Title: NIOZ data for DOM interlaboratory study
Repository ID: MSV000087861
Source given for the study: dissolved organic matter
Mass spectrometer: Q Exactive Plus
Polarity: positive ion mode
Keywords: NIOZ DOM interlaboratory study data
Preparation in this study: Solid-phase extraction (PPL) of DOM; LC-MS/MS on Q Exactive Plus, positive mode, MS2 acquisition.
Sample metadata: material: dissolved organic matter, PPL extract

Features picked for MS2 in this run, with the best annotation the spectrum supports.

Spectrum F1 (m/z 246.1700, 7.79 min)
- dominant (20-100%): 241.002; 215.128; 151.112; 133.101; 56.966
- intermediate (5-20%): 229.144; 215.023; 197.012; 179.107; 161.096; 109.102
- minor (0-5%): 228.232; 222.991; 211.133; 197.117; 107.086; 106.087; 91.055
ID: Likely formula C12H20O4 ([M+NH4]+, ion C12H24NO4+).
Assigned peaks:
- m/z 109.102 C8H13+
- m/z 133.101 C10H13+
- m/z 151.112 C10H15O+ (loss of C2H9NO3)
- m/z 161.096 C11H13O+ (loss of CH11NO3)
- m/z 179.107 C11H15O2+ (loss of CH9NO2)
- m/z 197.117 C11H17O3+ (loss of CH7NO)
- m/z 211.133 C12H19O3+ (loss of H2O + NH3)
- m/z 215.128 C11H19O4+ (loss of CH5N)
- m/z 229.144 C12H21O4+ (loss of NH3)
Structure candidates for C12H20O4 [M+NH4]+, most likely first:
- COC(=O)CCCCCCC1CCC(=O)O1 (in silico) 0.09
- 3-(cyclohexylmethyl)-4-methoxy-4-oxobutanoic acid, COC(=O)C(CC(=O)O)CC1CCCCC1 0.06
- something else 0.85

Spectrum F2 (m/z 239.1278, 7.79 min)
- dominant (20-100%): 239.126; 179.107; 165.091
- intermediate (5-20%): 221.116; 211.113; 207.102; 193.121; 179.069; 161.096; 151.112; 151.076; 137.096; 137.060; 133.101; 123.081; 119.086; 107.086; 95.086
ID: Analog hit: Methyl jasmonate | CCC=CCC1C(=O)CCC1CC(=O)OC | [M+H]+ | delta +13.9793 | +O -H2. Ion C13H19O4+, neutral C13H18O4. The link is tentative.
Assigned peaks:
- m/z 95.086 C7H11+
- m/z 107.086 C8H11+
- m/z 119.086 C9H11+
- m/z 123.081 C8H11O+
- m/z 133.101 C10H13+
- m/z 137.060 C8H9O2+
- m/z 137.096 C9H13O+
- m/z 151.076 C9H11O2+ (loss of C4H8O2)
- m/z 151.112 C10H15O+ (loss of C3H4O3)
- m/z 161.096 C11H13O+ (loss of C2H6O3)
- m/z 165.091 C10H13O2+ (loss of C3H6O2)
- m/z 179.107 C11H15O2+ (loss of C2H4O2)
- m/z 207.102 C12H15O3+ (loss of CH4O)
- m/z 239.126 C13H19O4+ precursor

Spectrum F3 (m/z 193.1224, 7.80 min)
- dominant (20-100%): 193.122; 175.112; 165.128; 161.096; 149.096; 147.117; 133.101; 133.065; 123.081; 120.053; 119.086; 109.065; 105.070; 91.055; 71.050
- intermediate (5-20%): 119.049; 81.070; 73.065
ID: Ion formula C12H17O2+; adduct and structure open.
Assigned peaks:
- m/z 71.050 C4H7O+
- m/z 73.065 C4H9O+
- m/z 81.070 C6H9+
- m/z 91.055 C7H7+
- m/z 105.070 C8H9+ (loss of C4H8O2)
- m/z 109.065 C7H9O+ (loss of C5H8O)
- m/z 119.049 C8H7O+ (loss of C4H10O)
- m/z 119.086 C9H11+ (loss of C3H6O2)
- m/z 123.081 C8H11O+ (loss of C4H6O)
- m/z 133.065 C9H9O+ (loss of C3H8O)
- m/z 133.101 C10H13+ (loss of C2H4O2)
- m/z 147.117 C11H15+ (loss of CH2O2)
- m/z 149.096 C10H13O+ (loss of C2H4O)
- m/z 161.096 C11H13O+ (loss of CH4O)
- m/z 165.128 C11H17O+ (loss of CO)
- m/z 175.112 C12H15O+ (loss of H2O)
- m/z 193.122 C12H17O2+ precursor

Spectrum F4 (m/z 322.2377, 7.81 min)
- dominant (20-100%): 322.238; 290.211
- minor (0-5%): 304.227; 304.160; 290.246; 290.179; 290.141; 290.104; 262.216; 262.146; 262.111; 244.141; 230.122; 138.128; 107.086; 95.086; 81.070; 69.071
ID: Ion formula C19H32NO3+; adduct and structure open.
Assigned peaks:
- m/z 69.071 C5H9+
- m/z 81.070 C6H9+
- m/z 95.086 C7H11+
- m/z 107.086 C8H11+
- m/z 138.128 C9H16N+
- m/z 290.211 C18H28NO2+ (loss of CH4O)
- m/z 322.238 C19H32NO3+ precursor

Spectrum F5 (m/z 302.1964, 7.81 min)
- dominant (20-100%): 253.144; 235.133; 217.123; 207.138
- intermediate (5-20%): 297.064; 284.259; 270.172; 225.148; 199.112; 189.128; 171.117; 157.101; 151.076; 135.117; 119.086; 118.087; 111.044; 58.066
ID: Likely formula C15H24O5 ([M+NH4]+, ion C15H28NO5+).
Assigned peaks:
- m/z 111.044 C6H7O2+
- m/z 119.086 C9H11+
- m/z 135.117 C10H15+
- m/z 151.076 C9H11O2+
- m/z 157.101 C12H13+
- m/z 171.117 C13H15+
- m/z 189.128 C13H17O+
- m/z 199.112 C14H15O+
- m/z 207.138 C13H19O2+ (loss of C2H9NO3)
- m/z 217.123 C14H17O2+ (loss of CH11NO3)
- m/z 225.148 C13H21O3+ (loss of C2H7NO2)
- m/z 235.133 C14H19O3+ (loss of CH9NO2)
- m/z 253.144 C14H21O4+ (loss of CH7NO)
- m/z 270.172 C14H24NO4+ (loss of CH4O)

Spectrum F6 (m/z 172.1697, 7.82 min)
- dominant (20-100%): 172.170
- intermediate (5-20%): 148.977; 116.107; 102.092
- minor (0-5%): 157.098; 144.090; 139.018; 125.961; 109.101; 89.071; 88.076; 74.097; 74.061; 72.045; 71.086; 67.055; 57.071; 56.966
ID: Likely formula C10H21NO ([M+H]+, ion C10H22NO+).
Assigned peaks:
- m/z 57.071 C4H9+
- m/z 67.055 C5H7+
- m/z 71.086 C5H11+
- m/z 72.045 C3H6NO+
- m/z 74.061 C3H8NO+ (loss of C7H14)
- m/z 74.097 C4H12N+ (loss of C6H10O)
- m/z 88.076 C4H10NO+ (loss of C6H12)
- m/z 102.092 C5H12NO+ (loss of C5H10)
- m/z 109.101 C8H13+ (loss of C2H9NO)
- m/z 116.107 C6H14NO+ (loss of C4H8)
- m/z 172.170 C10H22NO+ precursor

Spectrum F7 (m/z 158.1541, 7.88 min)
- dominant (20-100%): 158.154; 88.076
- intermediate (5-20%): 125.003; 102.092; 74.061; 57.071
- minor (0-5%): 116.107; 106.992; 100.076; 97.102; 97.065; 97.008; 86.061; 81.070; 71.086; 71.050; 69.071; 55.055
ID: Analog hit: Perlargonic acid | CCCCCCCCC(=O)O | [M+H]+ | delta -0.9840 | +HN -O. So [M+H]+ of C9H19NO. Suggests O replaced by NH (such as acid to amide). The link is tentative.
Assigned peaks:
- m/z 57.071 C4H9+
- m/z 69.071 C5H9+ (loss of C4H11NO)
- m/z 71.050 C4H7O+ (loss of C5H13N)
- m/z 71.086 C5H11+ (loss of C4H9NO)
- m/z 74.061 C3H8NO+ (loss of C6H12)
- m/z 81.070 C6H9+ (loss of C3H11NO)
- m/z 86.061 C4H8NO+ (loss of C5H12)
- m/z 88.076 C4H10NO+ (loss of C5H10)
- m/z 97.102 C7H13+ (loss of C2H7NO)
- m/z 100.076 C5H10NO+ (loss of C4H10)
- m/z 102.092 C5H12NO+ (loss of C4H8)
- m/z 116.107 C6H14NO+ (loss of C3H6)
- m/z 158.154 C9H20NO+ precursor

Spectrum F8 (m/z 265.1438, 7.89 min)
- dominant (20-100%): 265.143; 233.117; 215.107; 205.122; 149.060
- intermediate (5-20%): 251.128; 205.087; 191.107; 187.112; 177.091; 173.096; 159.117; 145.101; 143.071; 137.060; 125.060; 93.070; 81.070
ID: Ion formula C15H21O4+; adduct and structure open.
Assigned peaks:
- m/z 81.070 C6H9+
- m/z 93.070 C7H9+
- m/z 125.060 C7H9O2+
- m/z 137.060 C8H9O2+
- m/z 143.071 C7H11O3+
- m/z 145.101 C11H13+
- m/z 149.060 C9H9O2+
- m/z 159.117 C12H15+
- m/z 173.096 C12H13O+ (loss of C3H8O3)
- m/z 177.091 C11H13O2+ (loss of C4H8O2)
- m/z 187.112 C13H15O+ (loss of C2H6O3)
- m/z 191.107 C12H15O2+ (loss of C3H6O2)
- m/z 205.087 C12H13O3+ (loss of C3H8O)
- m/z 205.122 C13H17O2+ (loss of C2H4O2)
- m/z 215.107 C14H15O2+ (loss of CH6O2)
- m/z 233.117 C14H17O3+ (loss of CH4O)
- m/z 251.128 C14H19O4+ (loss of CH2)
- m/z 265.143 C15H21O4+ precursor

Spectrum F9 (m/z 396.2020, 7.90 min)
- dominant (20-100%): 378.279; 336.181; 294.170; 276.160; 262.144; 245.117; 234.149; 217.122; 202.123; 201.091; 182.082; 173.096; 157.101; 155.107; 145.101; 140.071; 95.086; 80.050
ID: Ion formula C20H30NO7+; adduct and structure open.
Assigned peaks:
- m/z 80.050 C5H6N+
- m/z 95.086 C7H11+
- m/z 140.071 C7H10NO2+
- m/z 145.101 C11H13+
- m/z 155.107 C9H15O2+
- m/z 157.101 C12H13+
- m/z 173.096 C12H13O+
- m/z 182.082 C9H12NO3+
- m/z 201.091 C13H13O2+
- m/z 202.123 C13H16NO+
- m/z 217.122 C14H17O2+
- m/z 234.149 C14H20NO2+
- m/z 245.117 C15H17O3+
- m/z 262.144 C15H20NO3+
- m/z 276.160 C16H22NO3+
- m/z 294.170 C16H24NO4+
- m/z 336.181 C18H26NO5+ (loss of C2H4O2)

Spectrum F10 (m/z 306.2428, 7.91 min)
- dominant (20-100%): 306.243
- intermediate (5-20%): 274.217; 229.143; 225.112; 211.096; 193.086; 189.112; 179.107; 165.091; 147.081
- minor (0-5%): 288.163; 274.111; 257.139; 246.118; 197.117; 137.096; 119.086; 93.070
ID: Ion formula C19H32NO2+; adduct and structure open.
Assigned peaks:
- m/z 93.070 C7H9+
- m/z 119.086 C9H11+
- m/z 137.096 C9H13O+
- m/z 147.081 C10H11O+
- m/z 165.091 C10H13O2+
- m/z 179.107 C11H15O2+
- m/z 274.217 C18H28NO+ (loss of CH4O)
- m/z 306.243 C19H32NO2+ precursor

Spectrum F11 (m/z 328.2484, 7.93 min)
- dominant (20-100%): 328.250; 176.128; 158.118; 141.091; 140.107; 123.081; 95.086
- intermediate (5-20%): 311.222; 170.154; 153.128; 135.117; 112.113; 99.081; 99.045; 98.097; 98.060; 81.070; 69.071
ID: Ion formula C18H34NO4+; adduct and structure open.
Assigned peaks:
- m/z 69.071 C5H9+
- m/z 81.070 C6H9+
- m/z 95.086 C7H11+
- m/z 98.060 C5H8NO+
- m/z 98.097 C6H12N+
- m/z 99.045 C5H7O2+
- m/z 99.081 C6H11O+
- m/z 112.113 C7H14N+
- m/z 123.081 C8H11O+
- m/z 135.117 C10H15+
- m/z 140.107 C8H14NO+
- m/z 141.091 C8H13O2+
- m/z 153.128 C10H17O+
- m/z 158.118 C8H16NO2+
- m/z 170.154 C10H20NO+
- m/z 176.128 C8H18NO3+
- m/z 311.222 C18H31O4+ (loss of NH3)
- m/z 328.250 C18H34NO4+ precursor

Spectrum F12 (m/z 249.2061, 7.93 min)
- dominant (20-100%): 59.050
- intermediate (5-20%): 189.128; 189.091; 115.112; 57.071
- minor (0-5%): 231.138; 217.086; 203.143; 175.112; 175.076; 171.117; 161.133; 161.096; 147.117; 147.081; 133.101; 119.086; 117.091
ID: Likely formula C13H28O4 ([M+H]+, ion C13H29O4+).
Assigned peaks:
- m/z 57.071 C4H9+
- m/z 59.050 C3H7O+
- m/z 115.112 C7H15O+
Structure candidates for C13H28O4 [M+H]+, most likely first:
- Tri(propylene glycol) butyl ether, CCCCOCC(C)OCC(C)OCC(C)O 0.11
- 2-[2-(2-butoxypropoxy)propoxy]propan-1-ol, CCCCOC(C)COC(C)COC(C)CO 0.04
- 3-[3-(3-butoxypropoxy)propoxy]propan-1-ol, CCCCOCCCOCCCOCCCO 0.03
- something else 0.82

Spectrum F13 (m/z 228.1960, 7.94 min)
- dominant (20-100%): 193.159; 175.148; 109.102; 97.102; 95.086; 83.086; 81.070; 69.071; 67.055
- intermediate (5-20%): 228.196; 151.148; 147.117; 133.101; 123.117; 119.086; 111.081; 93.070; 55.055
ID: Ion formula C13H26NO2+; adduct and structure open.
Assigned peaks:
- m/z 55.055 C4H7+
- m/z 67.055 C5H7+
- m/z 69.071 C5H9+
- m/z 81.070 C6H9+
- m/z 83.086 C6H11+
- m/z 93.070 C7H9+
- m/z 95.086 C7H11+
- m/z 97.102 C7H13+
- m/z 109.102 C8H13+
- m/z 111.081 C7H11O+
- m/z 119.086 C9H11+
- m/z 123.117 C9H15+
- m/z 133.101 C10H13+ (loss of C3H13NO2)
- m/z 147.117 C11H15+ (loss of C2H11NO2)
- m/z 151.148 C11H19+ (loss of C2H7NO2)
- m/z 175.148 C13H19+ (loss of 2 H2O + NH3)
- m/z 193.159 C13H21O+ (loss of H2O + NH3)
- m/z 228.196 C13H26NO2+ precursor

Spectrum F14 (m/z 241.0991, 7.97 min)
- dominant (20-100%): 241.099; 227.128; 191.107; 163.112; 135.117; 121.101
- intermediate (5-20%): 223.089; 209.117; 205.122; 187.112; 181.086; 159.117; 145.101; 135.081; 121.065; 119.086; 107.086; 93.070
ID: Ion formula C13H18ClO2+; adduct and structure open.
Assigned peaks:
- m/z 93.070 C7H9+
- m/z 107.086 C8H11+
- m/z 119.086 C9H11+
- m/z 121.065 C8H9O+
- m/z 121.101 C9H13+
- m/z 135.081 C9H11O+
- m/z 135.117 C10H15+
- m/z 145.101 C11H13+ (loss of C2H5ClO2)
- m/z 159.117 C12H15+ (loss of CH3ClO2)
- m/z 163.112 C11H15O+ (loss of C2H3ClO)
- m/z 187.112 C13H15O+ (loss of H3ClO)
- m/z 191.107 C12H15O2+ (loss of CH3Cl)
- m/z 205.122 C13H17O2+ (loss of HCl)
- m/z 223.089 C13H16ClO+ (loss of H2O)
- m/z 241.099 C13H18ClO2+ precursor

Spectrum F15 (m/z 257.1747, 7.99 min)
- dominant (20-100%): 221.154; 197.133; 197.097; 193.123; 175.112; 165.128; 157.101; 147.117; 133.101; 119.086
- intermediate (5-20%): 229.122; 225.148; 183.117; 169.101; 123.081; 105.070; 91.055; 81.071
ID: Ion formula C14H25O4+; adduct and structure open.
Assigned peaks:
- m/z 81.071 C6H9+
- m/z 91.055 C7H7+
- m/z 105.070 C8H9+
- m/z 119.086 C9H11+
- m/z 123.081 C8H11O+
- m/z 133.101 C10H13+
- m/z 147.117 C11H15+
- m/z 157.101 C12H13+
- m/z 165.128 C11H17O+ (loss of C3H8O3)
- m/z 169.101 C13H13+ (loss of CH12O4)
- m/z 175.112 C12H15O+ (loss of C2H10O3)
- m/z 193.123 C12H17O2+ (loss of C2H8O2)
- m/z 221.154 C14H21O2+ (loss of 2 H2O)

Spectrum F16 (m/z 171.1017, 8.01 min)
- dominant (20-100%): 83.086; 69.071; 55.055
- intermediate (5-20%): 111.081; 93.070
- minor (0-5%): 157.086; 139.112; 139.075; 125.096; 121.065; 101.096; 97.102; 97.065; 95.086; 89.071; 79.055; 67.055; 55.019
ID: Ion formula C9H15O3+; adduct and structure open.
Assigned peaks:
- m/z 55.019 C3H3O+
- m/z 55.055 C4H7+
- m/z 69.071 C5H9+
- m/z 83.086 C6H11+ (loss of C3H4O3)
- m/z 93.070 C7H9+ (loss of C2H6O3)
- m/z 111.081 C7H11O+ (loss of C2H4O2)

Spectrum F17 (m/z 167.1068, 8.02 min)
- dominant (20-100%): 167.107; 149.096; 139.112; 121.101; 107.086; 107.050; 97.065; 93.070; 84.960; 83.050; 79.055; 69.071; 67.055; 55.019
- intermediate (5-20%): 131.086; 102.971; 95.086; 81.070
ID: Ion formula C10H15O2+; adduct and structure open.
Assigned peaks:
- m/z 55.019 C3H3O+
- m/z 67.055 C5H7+
- m/z 69.071 C5H9+ (loss of C5H6O2)
- m/z 79.055 C6H7+ (loss of C4H8O2)
- m/z 81.070 C6H9+ (loss of C4H6O2)
- m/z 83.050 C5H7O+ (loss of C5H8O)
- m/z 93.070 C7H9+ (loss of C3H6O2)
- m/z 95.086 C7H11+ (loss of C3H4O2)
- m/z 97.065 C6H9O+ (loss of C4H6O)
- m/z 107.050 C7H7O+ (loss of C3H8O)
- m/z 107.086 C8H11+ (loss of C2H4O2)
- m/z 121.101 C9H13+ (loss of CH2O2)
- m/z 131.086 C10H11+ (loss of 2 H2O)
- m/z 139.112 C9H15O+ (loss of CO)
- m/z 149.096 C10H13O+ (loss of H2O)
- m/z 167.107 C10H15O2+ precursor

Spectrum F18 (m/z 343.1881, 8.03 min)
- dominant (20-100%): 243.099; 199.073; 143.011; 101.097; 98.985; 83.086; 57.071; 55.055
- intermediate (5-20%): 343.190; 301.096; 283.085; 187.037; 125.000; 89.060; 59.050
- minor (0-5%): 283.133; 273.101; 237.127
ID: Likely formula C14H31O7P ([M+H]+, ion C14H32O7P+).
Assigned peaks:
- m/z 55.055 C4H7+
- m/z 57.071 C4H9+
- m/z 59.050 C3H7O+
- m/z 83.086 C6H11+
- m/z 89.060 C4H9O2+
- m/z 98.985 H4O4P+
- m/z 101.097 C6H13O+
- m/z 125.000 C2H6O4P+
- m/z 143.011 C2H8O5P+
- m/z 187.037 C4H12O6P+
- m/z 199.073 C6H16O5P+
- m/z 243.099 C8H20O6P+
- m/z 343.190 C14H32O7P+ precursor
Structure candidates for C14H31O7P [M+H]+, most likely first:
- bis(2-butoxyethyl) 2-hydroxyethyl phosphate, CCCCOCCOP(=O)(OCCO)OCCOCCCC 0.30
- CCCCOCCOCCOP(=O)(O)OCCOCCCC (in silico) 0.11
- something else 0.59

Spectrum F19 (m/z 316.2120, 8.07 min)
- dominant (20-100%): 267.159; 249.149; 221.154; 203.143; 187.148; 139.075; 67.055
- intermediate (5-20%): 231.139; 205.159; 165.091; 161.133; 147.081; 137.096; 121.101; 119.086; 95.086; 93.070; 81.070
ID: Ion formula C16H30NO5+; adduct and structure open.
Assigned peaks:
- m/z 67.055 C5H7+
- m/z 81.070 C6H9+
- m/z 93.070 C7H9+
- m/z 95.086 C7H11+
- m/z 119.086 C9H11+
- m/z 121.101 C9H13+
- m/z 137.096 C9H13O+
- m/z 139.075 C8H11O2+
- m/z 147.081 C10H11O+
- m/z 161.133 C12H17+
- m/z 165.091 C10H13O2+
- m/z 187.148 C14H19+
- m/z 203.143 C14H19O+
- m/z 205.159 C14H21O+
- m/z 221.154 C14H21O2+ (loss of C2H9NO3)
- m/z 231.139 C15H19O2+ (loss of CH11NO3)
- m/z 249.149 C15H21O3+ (loss of CH9NO2)
- m/z 267.159 C15H23O4+ (loss of CH7NO)

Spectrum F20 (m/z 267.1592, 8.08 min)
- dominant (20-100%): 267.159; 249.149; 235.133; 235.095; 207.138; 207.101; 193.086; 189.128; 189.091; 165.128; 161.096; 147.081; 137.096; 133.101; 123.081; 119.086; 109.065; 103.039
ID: Ion formula C15H23O4+; adduct and structure open.
Assigned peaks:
- m/z 103.039 C4H7O3+
- m/z 109.065 C7H9O+
- m/z 119.086 C9H11+
- m/z 123.081 C8H11O+
- m/z 133.101 C10H13+
- m/z 137.096 C9H13O+
- m/z 147.081 C10H11O+
- m/z 161.096 C11H13O+
- m/z 165.128 C11H17O+
- m/z 189.091 C12H13O2+ (loss of C3H10O2)
- m/z 189.128 C13H17O+ (loss of C2H6O3)
- m/z 193.086 C11H13O3+ (loss of C4H10O)
- m/z 207.101 C12H15O3+ (loss of C3H8O)
- m/z 207.138 C13H19O2+ (loss of C2H4O2)
- m/z 235.133 C14H19O3+ (loss of CH4O)
- m/z 249.149 C15H21O3+ (loss of H2O)
- m/z 267.159 C15H23O4+ precursor

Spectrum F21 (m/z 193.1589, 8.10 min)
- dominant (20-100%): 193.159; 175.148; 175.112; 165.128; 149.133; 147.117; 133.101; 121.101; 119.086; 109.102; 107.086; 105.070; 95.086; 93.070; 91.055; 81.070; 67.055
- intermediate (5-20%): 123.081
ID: Ion formula C13H21O+; adduct and structure open. Possibly formed in the source.
Assigned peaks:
- m/z 67.055 C5H7+
- m/z 81.070 C6H9+
- m/z 91.055 C7H7+
- m/z 93.070 C7H9+
- m/z 95.086 C7H11+ (loss of C6H10O)
- m/z 105.070 C8H9+ (loss of C5H12O)
- m/z 107.086 C8H11+ (loss of C5H10O)
- m/z 109.102 C8H13+ (loss of C5H8O)
- m/z 119.086 C9H11+ (loss of C4H10O)
- m/z 121.101 C9H13+ (loss of C4H8O)
- m/z 123.081 C8H11O+ (loss of C5H10)
- m/z 133.101 C10H13+ (loss of C3H8O)
- m/z 147.117 C11H15+ (loss of C2H6O)
- m/z 149.133 C11H17+ (loss of C2H4O)
- m/z 165.128 C11H17O+ (loss of C2H4)
- m/z 175.148 C13H19+ (loss of H2O)
- m/z 193.159 C13H21O+ precursor

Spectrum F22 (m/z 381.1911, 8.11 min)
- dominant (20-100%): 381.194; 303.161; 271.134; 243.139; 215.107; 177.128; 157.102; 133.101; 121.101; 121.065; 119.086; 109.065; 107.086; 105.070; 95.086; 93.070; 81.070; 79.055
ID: Likely formula C20H28O7 ([M+H]+, ion C20H29O7+).
Assigned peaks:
- m/z 79.055 C6H7+
- m/z 81.070 C6H9+
- m/z 93.070 C7H9+
- m/z 95.086 C7H11+
- m/z 105.070 C8H9+
- m/z 107.086 C8H11+
- m/z 109.065 C7H9O+
- m/z 119.086 C9H11+
- m/z 121.065 C8H9O+
- m/z 121.101 C9H13+
- m/z 133.101 C10H13+
- m/z 157.102 C12H13+
- m/z 177.128 C12H17O+
- m/z 215.107 C14H15O2+
- m/z 243.139 C16H19O2+
- m/z 271.134 C17H19O3+
- m/z 303.161 C18H23O4+ (loss of C2H6O3)
- m/z 381.194 C20H29O7+ precursor

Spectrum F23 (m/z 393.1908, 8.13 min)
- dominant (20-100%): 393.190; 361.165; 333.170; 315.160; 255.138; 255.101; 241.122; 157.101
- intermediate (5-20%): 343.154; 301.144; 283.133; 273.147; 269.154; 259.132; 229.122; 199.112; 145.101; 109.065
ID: Ion formula C21H29O7+; adduct and structure open.
Assigned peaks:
- m/z 109.065 C7H9O+
- m/z 145.101 C11H13+
- m/z 157.101 C12H13+
- m/z 199.112 C14H15O+
- m/z 229.122 C15H17O2+
- m/z 241.122 C16H17O2+
- m/z 255.138 C17H19O2+
- m/z 269.154 C18H21O2+
- m/z 283.133 C18H19O3+
- m/z 301.144 C18H21O4+ (loss of C3H8O3)
- m/z 315.160 C19H23O4+ (loss of C2H6O3)
- m/z 333.170 C19H25O5+ (loss of C2H4O2)
- m/z 361.165 C20H25O6+ (loss of CH4O)
- m/z 393.190 C21H29O7+ precursor

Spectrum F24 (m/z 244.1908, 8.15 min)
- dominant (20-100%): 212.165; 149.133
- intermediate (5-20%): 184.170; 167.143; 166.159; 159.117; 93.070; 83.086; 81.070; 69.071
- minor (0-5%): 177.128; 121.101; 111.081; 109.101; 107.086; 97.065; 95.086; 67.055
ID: Likely formula C13H25NO3 ([M+H]+, ion C13H26NO3+). Likely class: Fatty Acyls.
Assigned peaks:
- m/z 69.071 C5H9+
- m/z 81.070 C6H9+
- m/z 83.086 C6H11+
- m/z 93.070 C7H9+
- m/z 97.065 C6H9O+
- m/z 107.086 C8H11+
- m/z 111.081 C7H11O+
- m/z 149.133 C11H17+ (loss of C2H9NO3)
- m/z 159.117 C12H15+ (loss of CH11NO3)
- m/z 166.159 C11H20N+ (loss of C2H6O3)
- m/z 167.143 C11H19O+ (loss of C2H7NO2)
- m/z 184.170 C11H22NO+ (loss of C2H4O2)
- m/z 212.165 C12H22NO2+ (loss of CH4O)

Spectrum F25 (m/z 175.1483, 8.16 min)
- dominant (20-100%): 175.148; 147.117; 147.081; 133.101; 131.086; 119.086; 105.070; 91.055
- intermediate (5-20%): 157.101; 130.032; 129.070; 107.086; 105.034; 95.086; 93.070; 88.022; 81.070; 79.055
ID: Ion formula C13H19+; adduct and structure open. Possibly formed in the source.
Assigned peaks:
- m/z 79.055 C6H7+ (loss of C7H12)
- m/z 81.070 C6H9+ (loss of C7H10)
- m/z 91.055 C7H7+ (loss of C6H12)
- m/z 93.070 C7H9+ (loss of C6H10)
- m/z 95.086 C7H11+ (loss of C6H8)
- m/z 105.070 C8H9+ (loss of C5H10)
- m/z 107.086 C8H11+ (loss of C5H8)
- m/z 119.086 C9H11+ (loss of C4H8)
- m/z 131.086 C10H11+ (loss of C3H8)
- m/z 133.101 C10H13+ (loss of C3H6)
- m/z 147.117 C11H15+ (loss of C2H4)
- m/z 175.148 C13H19+ precursor

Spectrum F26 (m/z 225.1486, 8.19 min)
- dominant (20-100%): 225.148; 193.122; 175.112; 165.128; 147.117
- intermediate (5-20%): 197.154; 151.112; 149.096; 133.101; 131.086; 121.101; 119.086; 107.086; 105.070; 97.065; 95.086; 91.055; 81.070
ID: Ion formula C13H21O3+; adduct and structure open.
Assigned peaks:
- m/z 81.070 C6H9+
- m/z 91.055 C7H7+
- m/z 95.086 C7H11+
- m/z 97.065 C6H9O+
- m/z 105.070 C8H9+
- m/z 107.086 C8H11+
- m/z 119.086 C9H11+
- m/z 121.101 C9H13+
- m/z 131.086 C10H11+ (loss of C3H10O3)
- m/z 133.101 C10H13+ (loss of C3H8O3)
- m/z 147.117 C11H15+ (loss of C2H6O3)
- m/z 149.096 C10H13O+ (loss of C3H8O2)
- m/z 151.112 C10H15O+ (loss of C3H6O2)
- m/z 165.128 C11H17O+ (loss of C2H4O2)
- m/z 175.112 C12H15O+ (loss of CH6O2)
- m/z 193.122 C12H17O2+ (loss of CH4O)
- m/z 197.154 C12H21O2+ (loss of CO)
- m/z 225.148 C13H21O3+ precursor

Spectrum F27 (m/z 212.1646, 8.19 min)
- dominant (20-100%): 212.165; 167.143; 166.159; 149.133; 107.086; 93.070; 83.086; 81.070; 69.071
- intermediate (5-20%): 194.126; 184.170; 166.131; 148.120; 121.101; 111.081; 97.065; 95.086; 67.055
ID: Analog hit: Dodecanedioic acid | O=C(O)CCCCCCCCCCC(=O)O | [M+H-H2O]+ | delta -0.9840 | +HN -O. That gives C12H22NO2+. The scaffold is a hypothesis. Co-elutes with F24, which gives this ion as a fragment: possibly formed in the source.
Assigned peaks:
- m/z 67.055 C5H7+
- m/z 69.071 C5H9+
- m/z 81.070 C6H9+
- m/z 83.086 C6H11+
- m/z 93.070 C7H9+
- m/z 95.086 C7H11+
- m/z 97.065 C6H9O+
- m/z 107.086 C8H11+
- m/z 111.081 C7H11O+
- m/z 121.101 C9H13+ (loss of C3H9NO2)
- m/z 149.133 C11H17+ (loss of CH5NO2)
- m/z 166.159 C11H20N+ (loss of CH2O2)
- m/z 167.143 C11H19O+ (loss of CH3NO)
- m/z 212.165 C12H22NO2+ precursor

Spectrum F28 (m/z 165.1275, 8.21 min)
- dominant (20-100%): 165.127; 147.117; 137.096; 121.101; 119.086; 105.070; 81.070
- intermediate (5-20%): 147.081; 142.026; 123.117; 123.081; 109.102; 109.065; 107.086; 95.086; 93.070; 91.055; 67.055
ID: Ion formula C11H17O+; adduct and structure open.
Assigned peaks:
- m/z 67.055 C5H7+ (loss of C6H10O)
- m/z 81.070 C6H9+ (loss of C5H8O)
- m/z 91.055 C7H7+ (loss of C4H10O)
- m/z 93.070 C7H9+ (loss of C4H8O)
- m/z 95.086 C7H11+ (loss of C4H6O)
- m/z 105.070 C8H9+ (loss of C3H8O)
- m/z 107.086 C8H11+ (loss of C3H6O)
- m/z 109.065 C7H9O+ (loss of C4H8)
- m/z 109.102 C8H13+ (loss of C3H4O)
- m/z 119.086 C9H11+ (loss of C2H6O)
- m/z 121.101 C9H13+ (loss of C2H4O)
- m/z 123.081 C8H11O+ (loss of C3H6)
- m/z 123.117 C9H15+ (loss of C2H2O)
- m/z 137.096 C9H13O+ (loss of C2H4)
- m/z 147.117 C11H15+ (loss of H2O)
- m/z 165.127 C11H17O+ precursor

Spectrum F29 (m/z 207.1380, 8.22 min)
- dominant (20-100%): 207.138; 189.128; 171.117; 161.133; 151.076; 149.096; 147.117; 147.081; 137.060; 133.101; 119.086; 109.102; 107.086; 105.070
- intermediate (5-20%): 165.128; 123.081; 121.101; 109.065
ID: Ion formula C13H19O2+; adduct and structure open.
Assigned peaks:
- m/z 105.070 C8H9+
- m/z 107.086 C8H11+
- m/z 109.065 C7H9O+ (loss of C6H10O)
- m/z 109.102 C8H13+ (loss of C5H6O2)
- m/z 119.086 C9H11+ (loss of C4H8O2)
- m/z 121.101 C9H13+ (loss of C4H6O2)
- m/z 123.081 C8H11O+ (loss of C5H8O)
- m/z 133.101 C10H13+ (loss of C3H6O2)
- m/z 137.060 C8H9O2+ (loss of C5H10)
- m/z 147.081 C10H11O+ (loss of C3H8O)
- m/z 147.117 C11H15+ (loss of C2H4O2)
- m/z 149.096 C10H13O+ (loss of C3H6O)
- m/z 151.076 C9H11O2+ (loss of C4H8)
- m/z 161.133 C12H17+ (loss of CH2O2)
- m/z 165.128 C11H17O+ (loss of C2H2O)
- m/z 171.117 C13H15+ (loss of 2 H2O)
- m/z 189.128 C13H17O+ (loss of H2O)
- m/z 207.138 C13H19O2+ precursor
